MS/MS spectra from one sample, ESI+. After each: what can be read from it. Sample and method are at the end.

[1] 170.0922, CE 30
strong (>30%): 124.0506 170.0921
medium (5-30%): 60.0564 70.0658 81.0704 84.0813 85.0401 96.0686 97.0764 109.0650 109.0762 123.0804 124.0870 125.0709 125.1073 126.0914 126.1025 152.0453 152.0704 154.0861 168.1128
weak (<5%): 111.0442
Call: Likely formula C7H11N3O2 ([M+H]+, ion C7H12N3O2+). Eluted at 7.9 min.
Annotated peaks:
- m/z 70.0658 C4H8N+ (loss of C3H4N2O2)
- m/z 81.0704 C6H9+ (loss of CH3N3O2)
- m/z 84.0813 C5H10N+ (loss of C2H2N2O2)
- m/z 85.0401 C3H5N2O+ (loss of C4H7NO)
- m/z 97.0764 C5H9N2+ (loss of C2H3NO2)
- m/z 109.0762 C6H9N2+ (loss of CH3NO2)
- m/z 111.0442 C6H7O2+ (loss of CH5N3)
- m/z 124.0506 C5H6N3O+ (loss of C2H6O)
- m/z 124.0870 C6H10N3+ (loss of CH2O2)
- m/z 125.0709 C6H9N2O+ (loss of CH3NO)
- m/z 126.1025 C6H12N3+ (loss of CO2)
- m/z 170.0921 C7H12N3O2+ (precursor)
Possible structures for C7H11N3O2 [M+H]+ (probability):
- 21% 3-methylhistidine, Cn1cncc1CC(N)C(=O)O
- 3% 1-Methyl-L-histidine, Cn1cnc(CC(N)C(=O)O)c1
- 76% not listed

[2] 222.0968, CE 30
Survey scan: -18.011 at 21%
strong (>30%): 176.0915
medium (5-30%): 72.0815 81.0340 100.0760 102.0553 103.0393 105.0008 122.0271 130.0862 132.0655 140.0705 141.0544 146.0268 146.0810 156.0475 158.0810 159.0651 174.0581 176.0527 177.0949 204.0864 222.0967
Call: Likely formula C8H15NO6 ([M+H]+, ion C8H16NO6+). Class: Carboxylic acids and derivatives. Eluted at 8.3 min.
Annotated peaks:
- m/z 72.0815 C4H10N+ (loss of C4H6O6)
- m/z 81.0340 C5H5O+ (loss of C3H11NO5)
- m/z 100.0760 C5H10NO+ (loss of C3H6O5)
- m/z 102.0553 C4H8NO2+ (loss of C4H8O4)
- m/z 103.0393 C4H7O3+ (loss of C4H9NO3)
- m/z 130.0862 C6H12NO2+ (loss of C2H4O4)
- m/z 132.0655 C5H10NO3+ (loss of C3H6O3)
- m/z 140.0705 C7H10NO2+ (loss of CH6O4)
- m/z 141.0544 C7H9O3+ (loss of CH7NO3)
- m/z 146.0810 C6H12NO3+ (loss of C2H4O3)
- m/z 158.0810 C7H12NO3+ (loss of CH2O2 + H2O)
- m/z 159.0651 C7H11O4+ (loss of CH5NO2)
- m/z 176.0915 C7H14NO4+ (loss of CH2O2)
- m/z 204.0864 C8H14NO5+ (loss of H2O)
- m/z 222.0967 C8H16NO6+ (precursor)

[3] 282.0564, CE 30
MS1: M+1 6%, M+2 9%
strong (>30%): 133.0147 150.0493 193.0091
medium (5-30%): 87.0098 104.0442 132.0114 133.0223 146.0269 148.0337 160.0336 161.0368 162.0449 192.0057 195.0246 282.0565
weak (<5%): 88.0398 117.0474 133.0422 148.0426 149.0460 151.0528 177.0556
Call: Unknown. Eluted at 8.3 min.

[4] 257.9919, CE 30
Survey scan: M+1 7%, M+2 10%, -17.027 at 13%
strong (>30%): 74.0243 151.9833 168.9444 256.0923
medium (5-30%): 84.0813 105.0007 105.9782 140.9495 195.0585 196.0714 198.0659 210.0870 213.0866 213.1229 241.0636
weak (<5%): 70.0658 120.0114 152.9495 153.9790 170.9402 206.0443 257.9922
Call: Likely formula C6H11NO4S3 ([M+H]+, ion C6H12NO4S3+). Class: Carboxylic acids and derivatives. Eluted at 8.3 min.
Annotated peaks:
- m/z 70.0658 C4H8N+ (loss of C2H4O4S3)
- m/z 74.0243 C2H4NO2+ (loss of C4H8O2S3)
- m/z 84.0813 C5H10N+ (loss of CH2O4S3)
- m/z 105.0007 C3H5O2S+ (loss of C3H7NO2S2)
- m/z 105.9782 C2H4NS2+ (loss of C4H8O4S)
- m/z 120.0114 C3H6NO2S+ (loss of C3H6O2S2)
- m/z 151.9833 C3H6NO2S2+ (loss of C3H6O2S)
- m/z 152.9495 C3H5OS3+ (loss of C3H7NO3)
- m/z 153.9790 C6H4NS2+ (loss of H8O4S)
- m/z 168.9444 C3H5O2S3+ (loss of C3H7NO2)
- m/z 257.9922 C6H12NO4S3+ (precursor)
Possible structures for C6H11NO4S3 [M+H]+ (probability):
- 13% NC(CSSSCCC(=O)O)C(=O)O (in silico)
- 87% not listed

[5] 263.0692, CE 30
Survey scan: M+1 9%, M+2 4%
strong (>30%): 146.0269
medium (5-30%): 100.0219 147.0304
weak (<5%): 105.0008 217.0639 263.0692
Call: Likely formula C9H14N2O5S ([M+H]+, ion C9H15N2O5S+). Class: Carboxylic acids and derivatives. Eluted at 8.2 min.
Annotated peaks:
- m/z 100.0219 C4H6NS+ (loss of C5H9NO5)
- m/z 146.0269 C5H8NO2S+ (loss of C4H7NO3)
- m/z 263.0692 C9H15N2O5S+ (precursor)
Possible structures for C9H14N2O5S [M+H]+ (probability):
- 19% CC(NC(=O)C1(C)NC(C(=O)O)CS1)C(=O)O (in silico)
- 81% not listed

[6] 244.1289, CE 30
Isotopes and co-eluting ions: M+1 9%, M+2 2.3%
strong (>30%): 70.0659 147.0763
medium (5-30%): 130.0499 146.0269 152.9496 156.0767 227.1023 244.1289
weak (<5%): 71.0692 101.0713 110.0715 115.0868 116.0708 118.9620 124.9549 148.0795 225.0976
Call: Ion formula C10H18N3O4+; adduct and structure open. Class: Carboxylic acids and derivatives. Eluted at 8.2 min.
Annotated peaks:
- m/z 70.0659 C4H8N+ (loss of C6H10N2O4)
- m/z 110.0715 C5H8N3+ (loss of C5H10O4)
- m/z 130.0499 C5H8NO3+ (loss of C5H10N2O)
- m/z 147.0763 C5H11N2O3+ (loss of C5H7NO)
- m/z 156.0767 C6H10N3O2+ (loss of C4H8O2)
- m/z 227.1023 C10H15N2O4+ (loss of NH3)
- m/z 244.1289 C10H18N3O4+ (precursor)

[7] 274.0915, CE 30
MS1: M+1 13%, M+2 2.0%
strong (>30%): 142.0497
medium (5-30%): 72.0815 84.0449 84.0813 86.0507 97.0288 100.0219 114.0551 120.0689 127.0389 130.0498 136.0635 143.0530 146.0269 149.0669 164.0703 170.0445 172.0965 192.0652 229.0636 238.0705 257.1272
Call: Best ion formula, uncertain: C11H16NO7+. Eluted at 7.9 min.
Annotated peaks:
- m/z 72.0815 C4H10N+
- m/z 84.0449 C4H6NO+ (loss of C7H10O6)
- m/z 84.0813 C5H10N+ (loss of C6H6O7)
- m/z 97.0288 C5H5O2+ (loss of C6H11NO5)
- m/z 114.0551 C5H8NO2+ (loss of C6H8O5)
- m/z 127.0389 C6H7O3+ (loss of C5H9NO4)
- m/z 130.0498 C5H8NO3+ (loss of C6H8O4)
- m/z 142.0497 C6H8NO3+ (loss of C5H8O4)
- m/z 164.0703 C9H10NO2+ (loss of C2H6O5)
- m/z 170.0445 C7H8NO4+ (loss of C4H8O3)
- m/z 172.0965 C8H14NO3+ (loss of C3H2O4)
- m/z 192.0652 C10H10NO3+ (loss of CH6O4)
- m/z 238.0705 C11H12NO5+ (loss of 2 H2O)

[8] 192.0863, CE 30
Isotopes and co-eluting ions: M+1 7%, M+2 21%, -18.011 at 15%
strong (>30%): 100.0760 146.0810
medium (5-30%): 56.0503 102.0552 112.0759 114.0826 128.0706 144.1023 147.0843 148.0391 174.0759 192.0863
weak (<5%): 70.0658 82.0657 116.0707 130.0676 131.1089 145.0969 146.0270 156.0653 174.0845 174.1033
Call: Likely formula C7H13NO5 ([M+H]+, ion C7H14NO5+). Class: Carboxylic acids and derivatives. Eluted at 7.9 min.
Annotated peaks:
- m/z 56.0503 C3H6N+ (loss of C4H8O5)
- m/z 70.0658 C4H8N+ (loss of C3H6O5)
- m/z 100.0760 C5H10NO+ (loss of C2H4O4)
- m/z 102.0552 C4H8NO2+ (loss of C3H6O3)
- m/z 112.0759 C6H10NO+ (loss of CH4O4)
- m/z 128.0706 C6H10NO2+ (loss of CH2O2 + H2O)
- m/z 146.0810 C6H12NO3+ (loss of CH2O2)
- m/z 174.0759 C7H12NO4+ (loss of H2O)
- m/z 192.0863 C7H14NO5+ (precursor)
Possible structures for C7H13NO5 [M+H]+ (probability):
- 20% CC(NC(C(=O)O)C(C)O)C(=O)O
- 80% not listed

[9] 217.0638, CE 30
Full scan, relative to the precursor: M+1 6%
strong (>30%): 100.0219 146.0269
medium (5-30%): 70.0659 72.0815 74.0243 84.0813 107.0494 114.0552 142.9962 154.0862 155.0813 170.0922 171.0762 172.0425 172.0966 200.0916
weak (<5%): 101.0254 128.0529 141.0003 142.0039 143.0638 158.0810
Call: Ion formula C8H13N2O3S+; adduct and structure open. Eluted at 8.2 min.
Annotated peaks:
- m/z 70.0659 C4H8N+ (loss of C4H5NO3S)
- m/z 72.0815 C4H10N+ (loss of C4H3NO3S)
- m/z 74.0243 C2H4NO2+ (loss of C6H9NOS)
- m/z 84.0813 C5H10N+ (loss of C3H3NO3S)
- m/z 100.0219 C4H6NS+ (loss of C4H7NO3)
- m/z 107.0494 C7H7O+ (loss of CH6N2O2S)
- m/z 114.0552 C5H8NO2+ (loss of C3H5NOS)
- m/z 128.0529 C6H10NS+ (loss of C2H3NO3)
- m/z 141.0003 C6H5O2S+ (loss of C2H8N2O)
- m/z 143.0638 C6H11N2S+ (loss of C2H2O3)
- m/z 146.0269 C5H8NO2S+ (loss of C3H5NO)
- m/z 154.0862 C8H12NO2+ (loss of HNOS)
- m/z 155.0813 C7H11N2O2+ (loss of CH2OS)
- m/z 158.0810 C7H12NO3+ (loss of CHNS)
- m/z 171.0762 C7H11N2O3+ (loss of CH2S)
- m/z 172.0425 C7H10NO2S+ (loss of CH3NO)

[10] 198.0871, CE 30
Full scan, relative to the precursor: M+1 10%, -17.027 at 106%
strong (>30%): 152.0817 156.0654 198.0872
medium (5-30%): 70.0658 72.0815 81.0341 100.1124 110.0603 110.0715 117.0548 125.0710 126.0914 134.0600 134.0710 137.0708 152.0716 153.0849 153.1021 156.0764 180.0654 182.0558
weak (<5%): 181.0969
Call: Likely formula C8H11N3O3 ([M+H]+, ion C8H12N3O3+). Class: Carboxylic acids and derivatives. Eluted at 8.0 min.
Annotated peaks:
- m/z 70.0658 C4H8N+ (loss of C4H4N2O3)
- m/z 72.0815 C4H10N+ (loss of C4H2N2O3)
- m/z 81.0341 C5H5O+ (loss of C3H7N3O2)
- m/z 110.0603 C6H8NO+ (loss of C2H4N2O2)
- m/z 110.0715 C5H8N3+ (loss of C3H4O3)
- m/z 117.0548 C5H9O3+ (loss of C3H3N3)
- m/z 125.0710 C6H9N2O+ (loss of C2H3NO2)
- m/z 126.0914 C7H12NO+ (loss of CN2O2)
- m/z 134.0710 C7H8N3+ (loss of CH2O2 + H2O)
- m/z 137.0708 C7H9N2O+ (loss of CH3NO2)
- m/z 152.0817 C7H10N3O+ (loss of CH2O2)
- m/z 156.0654 C7H10NO3+ (loss of CH2N2)
- m/z 156.0764 C6H10N3O2+ (loss of C2H2O)
- m/z 182.0558 C7H8N3O3+ (loss of CH4)
- m/z 198.0872 C8H12N3O3+ (precursor)
Possible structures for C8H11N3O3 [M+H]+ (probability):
- 7% 3-(2-acetyl-1H-imidazol-5-yl)-2-aminopropanoic acid, CC(=O)c1ncc(CC(N)C(=O)O)[nH]1
- 6% N-Acetylhistidine, CC(=O)NC(Cc1cnc[nH]1)C(=O)O
- 87% not listed

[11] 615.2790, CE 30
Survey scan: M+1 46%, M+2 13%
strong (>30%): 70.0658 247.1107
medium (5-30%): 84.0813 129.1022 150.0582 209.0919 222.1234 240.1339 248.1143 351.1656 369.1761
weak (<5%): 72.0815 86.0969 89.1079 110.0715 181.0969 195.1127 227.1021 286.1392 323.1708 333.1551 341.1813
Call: Likely formula C26H42N6O9S ([M+H]+, ion C26H43N6O9S+). Class: Polypeptides. Eluted at 8.1 min.
Annotated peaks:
- m/z 70.0658 C4H8N+
- m/z 72.0815 C4H10N+
- m/z 84.0813 C5H10N+
- m/z 86.0969 C5H12N+
- m/z 129.1022 C6H13N2O+
- m/z 150.0582 C5H12NO2S+
- m/z 181.0969 C9H13N2O2+
- m/z 209.0919 C10H13N2O3+
- m/z 222.1234 C11H16N3O2+
- m/z 240.1339 C11H18N3O3+
Possible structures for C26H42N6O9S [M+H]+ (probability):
- 21% CSCCC(NC(=O)C1CCCN1C(=O)C(CCC(=O)O)NC(=O)C(CCCCN)NC(=O)C1CCC(=O)N1)C(=O)O (in silico)
- 79% not listed

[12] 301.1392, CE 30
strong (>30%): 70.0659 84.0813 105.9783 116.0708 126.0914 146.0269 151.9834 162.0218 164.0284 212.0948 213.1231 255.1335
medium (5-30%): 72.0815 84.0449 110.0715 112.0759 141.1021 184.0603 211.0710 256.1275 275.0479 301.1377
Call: Likely formula C13H20N2O6 ([M+H]+, ion C13H21N2O6+). Eluted at 8.1 min.
Annotated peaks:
- m/z 70.0659 C4H8N+
- m/z 72.0815 C4H10N+
- m/z 84.0449 C4H6NO+
- m/z 84.0813 C5H10N+
- m/z 112.0759 C6H10NO+ (loss of C7H11NO5)
- m/z 116.0708 C5H10NO2+ (loss of C8H11NO4)
- m/z 126.0914 C7H12NO+ (loss of C6H9NO5)
- m/z 141.1021 C7H13N2O+ (loss of C6H8O5)
- m/z 184.0603 C8H10NO4+ (loss of C5H11NO2)
- m/z 211.0710 C9H11N2O4+ (loss of C4H10O2)
- m/z 212.0948 C13H12N2O+•
- m/z 213.1231 C10H17N2O3+ (loss of C3H4O3)
- m/z 255.1335 C12H19N2O4+ (loss of CH2O2)
- m/z 301.1377 C13H21N2O6+ (precursor)

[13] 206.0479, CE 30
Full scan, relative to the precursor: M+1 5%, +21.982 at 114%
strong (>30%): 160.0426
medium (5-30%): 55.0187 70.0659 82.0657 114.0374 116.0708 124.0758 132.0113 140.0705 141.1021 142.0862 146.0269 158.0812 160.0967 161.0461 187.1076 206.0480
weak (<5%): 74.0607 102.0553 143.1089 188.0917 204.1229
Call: Likely formula C7H11NO4S ([M+H]+, ion C7H12NO4S+). Class: Carboxylic acids and derivatives. Eluted at 8.0 min.
Annotated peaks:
- m/z 55.0187 C3H3O+ (loss of C4H9NO3S)
- m/z 70.0659 C4H8N+ (loss of C3H4O4S)
- m/z 74.0607 C3H8NO+ (loss of C4H4O3S)
- m/z 82.0657 C5H8N+ (loss of C2H4O4S)
- m/z 102.0553 C4H8NO2+ (loss of C3H4O2S)
- m/z 114.0374 C5H8NS+ (loss of C2H4O4)
- m/z 116.0708 C5H10NO2+ (loss of C2H2O2S)
- m/z 124.0758 C7H10NO+ (loss of H2O3S)
- m/z 132.0113 C4H6NO2S+ (loss of C3H6O2)
- m/z 140.0705 C7H10NO2+ (loss of H2O2S)
- m/z 142.0862 C7H12NO2+ (loss of O2S)
- m/z 146.0269 C5H8NO2S+ (loss of C2H4O2)
- m/z 158.0812 C7H12NO3+ (loss of OS)
- m/z 160.0426 C6H10NO2S+ (loss of CH2O2)
- m/z 206.0480 C7H12NO4S+ (precursor)

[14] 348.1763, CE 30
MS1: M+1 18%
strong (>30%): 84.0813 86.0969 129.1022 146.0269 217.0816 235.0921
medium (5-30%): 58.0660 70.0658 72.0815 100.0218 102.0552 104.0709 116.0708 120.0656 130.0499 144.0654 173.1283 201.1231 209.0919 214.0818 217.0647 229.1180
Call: Likely formula C14H25N3O7 ([M+H]+, ion C14H26N3O7+). Class: Carboxylic acids and derivatives. Eluted at 8.2 min.
Annotated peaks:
- m/z 58.0660 C3H8N+
- m/z 70.0658 C4H8N+
- m/z 72.0815 C4H10N+
- m/z 84.0813 C5H10N+
- m/z 86.0969 C5H12N+
- m/z 102.0552 C4H8NO2+
- m/z 104.0709 C4H10NO2+
- m/z 116.0708 C5H10NO2+
- m/z 120.0656 C4H10NO3+
- m/z 129.1022 C6H13N2O+
- m/z 130.0499 C5H8NO3+
- m/z 144.0654 C6H10NO3+
- m/z 173.1283 C8H17N2O2+ (loss of C6H9NO5)
- m/z 201.1231 C9H17N2O3+ (loss of C5H9NO4)
- m/z 214.0818 C8H12N3O4+ (loss of C6H14O3)
- m/z 217.0816 C8H13N2O5+ (loss of C6H13NO2)
- m/z 229.1180 C10H17N2O4+ (loss of C4H9NO3)
- m/z 235.0921 C8H15N2O6+ (loss of C6H11NO)

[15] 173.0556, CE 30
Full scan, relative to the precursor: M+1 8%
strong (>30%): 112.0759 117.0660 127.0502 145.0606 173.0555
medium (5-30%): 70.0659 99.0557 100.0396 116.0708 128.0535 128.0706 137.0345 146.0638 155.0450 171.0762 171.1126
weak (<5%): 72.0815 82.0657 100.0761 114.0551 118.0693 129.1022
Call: Ion formula C6H9N2O4+; adduct and structure open. Eluted at 8.2 min.
Annotated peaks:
- m/z 70.0659 C4H8N+ (loss of C2HNO4)
- m/z 99.0557 C4H7N2O+ (loss of C2H2O3)
- m/z 100.0396 C4H6NO2+ (loss of C2H3NO2)
- m/z 114.0551 C5H8NO2+ (loss of CHNO2)
- m/z 117.0660 C4H9N2O2+ (loss of C2O2)
- m/z 127.0502 C5H7N2O2+ (loss of CH2O2)
- m/z 137.0345 C6H5N2O2+ (loss of 2 H2O)
- m/z 145.0606 C5H9N2O3+ (loss of CO)
- m/z 155.0450 C6H7N2O3+ (loss of H2O)
- m/z 173.0555 C6H9N2O4+ (precursor)

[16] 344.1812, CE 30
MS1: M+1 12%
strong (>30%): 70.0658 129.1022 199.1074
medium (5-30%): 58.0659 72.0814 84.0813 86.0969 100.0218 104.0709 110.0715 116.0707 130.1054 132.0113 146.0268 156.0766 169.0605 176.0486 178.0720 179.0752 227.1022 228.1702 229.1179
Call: Likely formula C15H25N3O6 ([M+H]+, ion C15H26N3O6+). Eluted at 8.0 min.
Annotated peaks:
- m/z 58.0659 C3H8N+
- m/z 70.0658 C4H8N+
- m/z 72.0814 C4H10N+
- m/z 84.0813 C5H10N+
- m/z 86.0969 C5H12N+
- m/z 104.0709 C4H10NO2+
- m/z 110.0715 C5H8N3+
- m/z 116.0707 C5H10NO2+
- m/z 129.1022 C6H13N2O+
- m/z 156.0766 C6H10N3O2+ (loss of C9H16O4)
- m/z 169.0605 C7H9N2O3+ (loss of C8H17NO3)
- m/z 178.0720 C6H12NO5+ (loss of C9H14N2O)
- m/z 199.1074 C9H15N2O3+ (loss of C6H11NO3)
- m/z 227.1022 C10H15N2O4+ (loss of C5H11NO2)
- m/z 228.1702 C11H22N3O2+ (loss of C4H4O4)
- m/z 229.1179 C10H17N2O4+ (loss of C5H9NO2)

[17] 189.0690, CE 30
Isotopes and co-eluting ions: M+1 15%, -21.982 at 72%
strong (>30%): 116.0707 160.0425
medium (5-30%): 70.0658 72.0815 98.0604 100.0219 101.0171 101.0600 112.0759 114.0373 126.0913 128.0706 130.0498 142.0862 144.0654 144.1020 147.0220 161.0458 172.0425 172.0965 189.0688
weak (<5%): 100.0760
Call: Precursor ion composition C7H13N2O2S+; no structure assigned. Eluted at 8.0 min.
Annotated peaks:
- m/z 70.0658 C4H8N+ (loss of C3H5NO2S)
- m/z 72.0815 C4H10N+ (loss of C3H3NO2S)
- m/z 98.0604 C5H8NO+ (loss of C2H5NOS)
- m/z 100.0219 C4H6NS+ (loss of C3H7NO2)
- m/z 100.0760 C5H10NO+ (loss of C2H3NOS)
- m/z 101.0171 C3H5N2S+ (loss of C4H8O2)
- m/z 101.0600 C5H9O2+ (loss of C2H4N2S)
- m/z 112.0759 C6H10NO+ (loss of CH3NOS)
- m/z 114.0373 C5H8NS+ (loss of C2H5NO2)
- m/z 116.0707 C5H10NO2+ (loss of C2H3NS)
- m/z 126.0913 C7H12NO+ (loss of HNOS)
- m/z 128.0706 C6H10NO2+ (loss of CH3NS)
- m/z 142.0862 C7H12NO2+ (loss of HNS)
- m/z 147.0220 C4H7N2O2S+ (loss of C3H6)
- m/z 160.0425 C6H10NO2S+ (loss of CH3N)
- m/z 172.0425 C7H10NO2S+ (loss of NH3)
- m/z 189.0688 C7H13N2O2S+ (precursor)

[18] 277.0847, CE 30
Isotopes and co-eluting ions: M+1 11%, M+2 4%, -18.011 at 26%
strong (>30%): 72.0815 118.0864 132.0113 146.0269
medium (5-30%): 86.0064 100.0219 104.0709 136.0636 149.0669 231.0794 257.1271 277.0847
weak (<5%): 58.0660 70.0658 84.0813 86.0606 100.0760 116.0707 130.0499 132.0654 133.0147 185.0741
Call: Likely formula C10H16N2O5S ([M+H]+, ion C10H17N2O5S+). Class: Carboxylic acids and derivatives. Eluted at 8.0 min.
Annotated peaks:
- m/z 70.0658 C4H8N+
- m/z 72.0815 C4H10N+
- m/z 84.0813 C5H10N+ (loss of C5H7NO5S)
- m/z 86.0064 C3H4NS+ (loss of C7H13NO5)
- m/z 100.0219 C4H6NS+ (loss of C6H11NO5)
- m/z 100.0760 C5H10NO+ (loss of C5H7NO4S)
- m/z 104.0709 C4H10NO2+ (loss of C6H7NO3S)
- m/z 118.0864 C5H12NO2+ (loss of C5H5NO3S)
- m/z 132.0113 C4H6NO2S+ (loss of C6H11NO3)
- m/z 132.0654 C5H10NO3+ (loss of C5H7NO2S)
- m/z 146.0269 C5H8NO2S+ (loss of C5H9NO3)
- m/z 185.0741 C8H13N2OS+ (loss of C2H4O4)
- m/z 231.0794 C9H15N2O3S+ (loss of CH2O2)
- m/z 277.0847 C10H17N2O5S+ (precursor)

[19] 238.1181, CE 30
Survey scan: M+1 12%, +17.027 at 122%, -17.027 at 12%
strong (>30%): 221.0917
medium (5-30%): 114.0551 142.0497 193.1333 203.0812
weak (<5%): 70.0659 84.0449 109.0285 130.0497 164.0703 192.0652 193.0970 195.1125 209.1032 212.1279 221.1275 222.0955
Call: Ion formula C11H16N3O3+; adduct and structure open. Eluted at 8.0 min.
Annotated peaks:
- m/z 114.0551 C5H8NO2+ (loss of C6H8N2O)
- m/z 142.0497 C6H8NO3+ (loss of C5H8N2)
- m/z 192.0652 C10H10NO3+ (loss of CH6N2)
- m/z 193.0970 C10H13N2O2+ (loss of CH3NO)
- m/z 203.0812 C11H11N2O2+ (loss of H2O + NH3)
- m/z 221.0917 C11H13N2O3+ (loss of NH3)

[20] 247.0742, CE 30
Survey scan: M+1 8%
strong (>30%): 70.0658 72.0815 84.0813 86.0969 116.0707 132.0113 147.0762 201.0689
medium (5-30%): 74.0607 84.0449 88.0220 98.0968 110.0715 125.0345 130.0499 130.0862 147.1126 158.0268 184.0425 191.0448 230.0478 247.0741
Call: Best ion formula, uncertain: C9H15N2O4S+. Class: Carboxylic acids and derivatives. Eluted at 7.9 min.
Annotated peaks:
- m/z 70.0658 C4H8N+ (loss of C5H7NO4S)
- m/z 72.0815 C4H10N+ (loss of C5H5NO4S)
- m/z 74.0607 C3H8NO+ (loss of C6H7NO3S)
- m/z 84.0449 C4H6NO+ (loss of C5H9NO3S)
- m/z 84.0813 C5H10N+ (loss of C4H5NO4S)
- m/z 86.0969 C5H12N+ (loss of C4H3NO4S)
- m/z 88.0220 C3H6NS+ (loss of C6H9NO4)
- m/z 98.0968 C6H12N+ (loss of C3H3NO4S)
- m/z 116.0707 C5H10NO2+ (loss of C4H5NO2S)
- m/z 125.0345 C5H5N2O2+ (loss of C4H10O2S)
- m/z 130.0499 C5H8NO3+ (loss of C4H7NOS)
- m/z 130.0862 C6H12NO2+ (loss of C3H3NO2S)
- m/z 132.0113 C4H6NO2S+ (loss of C5H9NO2)
- m/z 147.0762 C5H11N2O3+ (loss of C4H4OS)
- m/z 147.1126 C6H15N2O2+ (loss of C3O2S)
- m/z 158.0268 C6H8NO2S+ (loss of C3H7NO2)
- m/z 184.0425 C8H10NO2S+ (loss of CH5NO2)
- m/z 201.0689 C8H13N2O2S+ (loss of CH2O2)
- m/z 230.0478 C9H12NO4S+ (loss of NH3)
- m/z 247.0741 C9H15N2O4S+ (precursor)

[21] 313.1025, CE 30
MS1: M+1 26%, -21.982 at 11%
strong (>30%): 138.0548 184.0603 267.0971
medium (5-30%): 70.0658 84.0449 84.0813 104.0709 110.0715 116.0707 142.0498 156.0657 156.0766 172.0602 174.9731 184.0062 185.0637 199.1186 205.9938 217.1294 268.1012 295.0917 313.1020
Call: Likely formula C13H16N2O7 ([M+H]+, ion C13H17N2O7+). Class: Carboxylic acids and derivatives. Eluted at 8.1 min.
Annotated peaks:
- m/z 70.0658 C4H8N+
- m/z 84.0449 C4H6NO+
- m/z 84.0813 C5H10N+
- m/z 104.0709 C4H10NO2+
- m/z 116.0707 C5H10NO2+ (loss of C8H7NO5)
- m/z 138.0548 C7H8NO2+ (loss of C6H9NO5)
- m/z 142.0498 C6H8NO3+ (loss of C7H9NO4)
- m/z 156.0657 C7H10NO3+ (loss of C6H7NO4)
- m/z 172.0602 C7H10NO4+ (loss of C6H7NO3)
- m/z 184.0603 C8H10NO4+ (loss of C5H7NO3)
- m/z 267.0971 C12H15N2O5+ (loss of CH2O2)
- m/z 295.0917 C13H15N2O6+ (loss of H2O)
- m/z 313.1020 C13H17N2O7+ (precursor)

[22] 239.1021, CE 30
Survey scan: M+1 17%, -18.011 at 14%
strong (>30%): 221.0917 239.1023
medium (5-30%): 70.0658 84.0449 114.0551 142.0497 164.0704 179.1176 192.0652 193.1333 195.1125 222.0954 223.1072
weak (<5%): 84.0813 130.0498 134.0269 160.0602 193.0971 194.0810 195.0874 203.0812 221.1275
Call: Likely formula C11H14N2O4 ([M+H]+, ion C11H15N2O4+). Eluted at 8.0 min.
Annotated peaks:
- m/z 70.0658 C4H8N+ (loss of C7H7NO4)
- m/z 84.0449 C4H6NO+ (loss of C7H9NO3)
- m/z 84.0813 C5H10N+ (loss of C6H5NO4)
- m/z 114.0551 C5H8NO2+ (loss of C6H7NO2)
- m/z 142.0497 C6H8NO3+ (loss of C5H7NO)
- m/z 164.0704 C9H10NO2+ (loss of C2H5NO2)
- m/z 192.0652 C10H10NO3+ (loss of CH5NO)
- m/z 193.0971 C10H13N2O2+ (loss of CH2O2)
- m/z 195.1125 C10H15N2O2+ (loss of CO2)
- m/z 203.0812 C11H11N2O2+ (loss of 2 H2O)
- m/z 221.0917 C11H13N2O3+ (loss of H2O)

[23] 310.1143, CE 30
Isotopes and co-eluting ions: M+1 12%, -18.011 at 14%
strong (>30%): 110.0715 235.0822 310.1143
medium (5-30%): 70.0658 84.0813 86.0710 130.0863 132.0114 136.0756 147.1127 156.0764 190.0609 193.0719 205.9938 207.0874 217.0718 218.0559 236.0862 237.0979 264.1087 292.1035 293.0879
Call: Likely formula C12H15N5O5 ([M+H]+, ion C12H16N5O5+). Eluted at 8.2 min.
Annotated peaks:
- m/z 70.0658 C4H8N+
- m/z 84.0813 C5H10N+
- m/z 86.0710 C3H8N3+
- m/z 110.0715 C5H8N3+
- m/z 130.0863 C6H12NO2+ (loss of C6H4N4O3)
- m/z 136.0756 C8H10NO+ (loss of C4H6N4O4)
- m/z 156.0764 C6H10N3O2+ (loss of C6H6N2O3)
- m/z 190.0609 C9H8N3O2+ (loss of C3H8N2O3)
- m/z 193.0719 C8H9N4O2+ (loss of C4H7NO3)
- m/z 207.0874 C9H11N4O2+ (loss of C3H5NO3)
- m/z 217.0718 C10H9N4O2+ (loss of C2H7NO3)
- m/z 218.0559 C10H8N3O3+ (loss of C2H8N2O2)
- m/z 235.0822 C10H11N4O3+ (loss of C2H5NO2)
- m/z 237.0979 C10H13N4O3+ (loss of C2H3NO2)
- m/z 264.1087 C11H14N5O3+ (loss of CH2O2)
- m/z 292.1035 C12H14N5O4+ (loss of H2O)
- m/z 293.0879 C12H13N4O5+ (loss of NH3)
- m/z 310.1143 C12H16N5O5+ (precursor)

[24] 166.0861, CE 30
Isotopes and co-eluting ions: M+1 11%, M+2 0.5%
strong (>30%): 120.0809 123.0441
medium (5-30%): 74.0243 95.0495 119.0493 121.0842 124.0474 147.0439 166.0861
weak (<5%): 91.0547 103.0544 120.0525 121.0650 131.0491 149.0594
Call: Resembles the [M+H]+ spectrum of Tyrosine (NC(Cc1ccc(O)cc1)C(=O)O, m/z 182.0812); the precursor differs by -O. So [M+H]+ of C9H11NO2. Suggests one oxygen fewer (a deoxy form). The formula is firmer than the structure. Eluted at 8.0 min.
Annotated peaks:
- m/z 91.0547 C7H7+ (loss of C2H5NO2)
- m/z 95.0495 C6H7O+ (loss of C3H5NO)
- m/z 103.0544 C8H7+ (loss of CH5NO2)
- m/z 119.0493 C8H7O+ (loss of CH5NO)
- m/z 120.0809 C8H10N+ (loss of CH2O2)
- m/z 121.0650 C8H9O+ (loss of CH3NO)
- m/z 123.0441 C7H7O2+ (loss of C2H5N)
- m/z 131.0491 C9H7O+ (loss of H2O + NH3)
- m/z 149.0594 C9H9O2+ (loss of NH3)
- m/z 166.0861 C9H12NO2+ (precursor)

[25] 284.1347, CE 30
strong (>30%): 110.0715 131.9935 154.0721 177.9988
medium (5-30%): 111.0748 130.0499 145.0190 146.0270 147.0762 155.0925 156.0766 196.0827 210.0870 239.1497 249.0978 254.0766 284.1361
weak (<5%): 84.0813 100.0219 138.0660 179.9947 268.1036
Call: Likely formula C11H17N5O4 ([M+H]+, ion C11H18N5O4+). Class: Carboxylic acids and derivatives. Eluted at 8.1 min.
Annotated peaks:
- m/z 84.0813 C5H10N+
- m/z 110.0715 C5H8N3+ (loss of C6H10N2O4)
- m/z 130.0499 C5H8NO3+ (loss of C6H10N4O)
- m/z 138.0660 C6H8N3O+ (loss of C5H10N2O3)
- m/z 147.0762 C5H11N2O3+ (loss of C6H7N3O)
- m/z 154.0721 C5H8N5O+ (loss of C6H10O3)
- m/z 155.0925 C6H11N4O+ (loss of C5H7NO3)
- m/z 156.0766 C6H10N3O2+ (loss of C5H8N2O2)
- m/z 196.0827 C7H10N5O2+ (loss of C4H8O2)
- m/z 210.0870 C9H12N3O3+ (loss of C2H6N2O)
- m/z 249.0978 C11H13N4O3+ (loss of H2O + NH3)
- m/z 268.1036 C10H14N5O4+ (loss of CH4)
- m/z 284.1361 C11H18N5O4+ (precursor)
Possible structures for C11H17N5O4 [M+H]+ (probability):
- 10% Histidylglutamine, NC(=O)CCC(NC(=O)C(N)Cc1c[nH]cn1)C(=O)O
- 90% not listed

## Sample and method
Organism: Mus musculus gut microbiota
Mass spectrometer: Thermo Q Exactive Orbitrap
Study design: Fecal microbiota from mice were cultured anaerobically with 13C-labelled inulin or 13C-cellulose to trace fiber-derived metabolites. The design pairs each mouse sample across the two fibers, and the culture medium was analysed by stable isotope-resolved metabolomics.
Method: HILIC positive mode
Treatment: 13C-cellulose
Time: 24 h
Dose: 4 g/L
Material: culture medium of fecal microbiota
Title: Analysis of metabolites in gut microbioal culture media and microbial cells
